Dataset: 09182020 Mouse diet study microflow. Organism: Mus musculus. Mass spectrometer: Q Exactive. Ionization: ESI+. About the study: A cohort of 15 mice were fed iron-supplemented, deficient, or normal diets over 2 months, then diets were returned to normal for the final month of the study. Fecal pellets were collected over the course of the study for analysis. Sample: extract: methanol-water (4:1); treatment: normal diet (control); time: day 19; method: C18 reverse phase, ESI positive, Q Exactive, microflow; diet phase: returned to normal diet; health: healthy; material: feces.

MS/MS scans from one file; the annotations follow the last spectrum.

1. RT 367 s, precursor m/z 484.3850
+++, >25%: 299.2581 / 133.0860 [C6H13O3+] / 89.0603 [C4H9O2+] / 85.1018 [C6H13+] | ++, 5-25%: 467.3581 [C24H51O8+ (NH3 lost)] / 329.2965 / 327.2013 [C14H31O8+] / 273.2417 / 229.2162 [C14H29O2+] / 177.1124 [C8H17O4+] / 104.1075 / 97.1017 [C7H13+] / 95.0857 [C7H11+] | +, <5%: 144.9547
2. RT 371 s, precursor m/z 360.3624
+++, >25%: 360.3626 [C25H46N+ precursor] / 91.0548 [C7H7+] | ++, 5-25%: 268.2999 [C18H38N+ (C7H8 lost)] | +, <5%: 301.2146 / 274.3167 / 273.9988 / 229.9912
3. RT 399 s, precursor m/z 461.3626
+++, >25%: 425.3427 [C29H45O2+ (2 H2O lost)] / 165.0911 [C10H13O2+] / 149.0962 [C10H13O+] | ++, 5-25%: 443.3586 / 205.1215 / 203.1067 [C13H15O2+] / 201.1275 [C14H17O+] / 191.1071 [C12H15O2+] / 177.0916 [C11H13O2+] / 151.0755 [C9H11O2+] / 109.1017 [C8H13+] / 95.0862 [C7H11+] / 83.0860 [C6H11+] / 81.0705 [C6H9+]
4. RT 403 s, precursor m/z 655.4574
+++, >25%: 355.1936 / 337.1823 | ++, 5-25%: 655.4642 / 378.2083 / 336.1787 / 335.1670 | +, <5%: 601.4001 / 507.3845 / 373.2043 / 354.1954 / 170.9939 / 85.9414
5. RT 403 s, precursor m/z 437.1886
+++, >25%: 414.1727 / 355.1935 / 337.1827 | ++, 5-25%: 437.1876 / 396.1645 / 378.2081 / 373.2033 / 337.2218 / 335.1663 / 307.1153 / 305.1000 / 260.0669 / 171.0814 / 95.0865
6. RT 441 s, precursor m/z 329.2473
+++, >25%: 329.2474 [C22H33O2+ precursor] | ++, 5-25%: 161.1325 [C12H17+] / 147.1167 [C11H15+] / 145.1015 [C11H13+] / 135.1167 [C10H15+] / 133.1017 [C10H13+] / 131.0859 [C10H11+] / 121.1014 [C9H13+] / 119.0858 [C9H11+] / 105.0702 [C8H9+] / 95.0860 [C7H11+] / 93.0704 [C7H9+] / 91.0548 [C7H7+] / 81.0705 [C6H9+]
7. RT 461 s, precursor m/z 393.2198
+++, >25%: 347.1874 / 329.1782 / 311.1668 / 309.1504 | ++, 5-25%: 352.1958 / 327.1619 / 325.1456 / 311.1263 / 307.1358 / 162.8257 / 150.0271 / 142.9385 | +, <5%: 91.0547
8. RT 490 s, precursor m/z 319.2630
+++, >25%: 319.2631 [C21H35O2+ precursor] / 287.2366 [C20H31O+ (CH4O lost)] / 269.2263 [C20H29+ (CH6O2 lost)] / 245.2264 [C18H29+ (C3H6O2 lost)] / 121.1013 [C9H13+] / 95.0860 [C7H11+] / 93.0704 [C7H9+] | ++, 5-25%: 147.1171 [C11H15+] / 133.1016 [C10H13+] / 131.0856 [C10H11+] / 119.0859 [C9H11+] / 107.0860 [C8H11+] / 105.0702 [C8H9+] / 81.0706

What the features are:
1 (484.3850): Likely formula C24H50O8 ([M+NH4]+, ion C24H54NO8+). Likely class: Organooxygen compounds.
Chance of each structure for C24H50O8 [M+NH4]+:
CCCCCCCCCCOCCOCCOCCOCCOCCOCCOCCO 0.49
CC(C)CCCCCCCOCCOCCOCCOCCOCCOCCOCCO 0.04
something else 0.47
2 (360.3624): Ion formula C25H46N+; adduct and structure open. Likely class: Benzene and substituted derivatives.
3 (461.3626): Ion formula C29H49O4+; adduct and structure open. Likely class: Prenol lipids.
4 (655.4574): Not annotated.
5 (437.1886): No annotation.
6 (329.2473): Ion formula C22H33O2+; adduct and structure open. Likely class: Fatty Acyls.
7 (393.2198): Unknown.
8 (319.2630): Tentative: FA 20:4 methyl ester (C21H34O2, [M+H]+). (fatty acid ester)
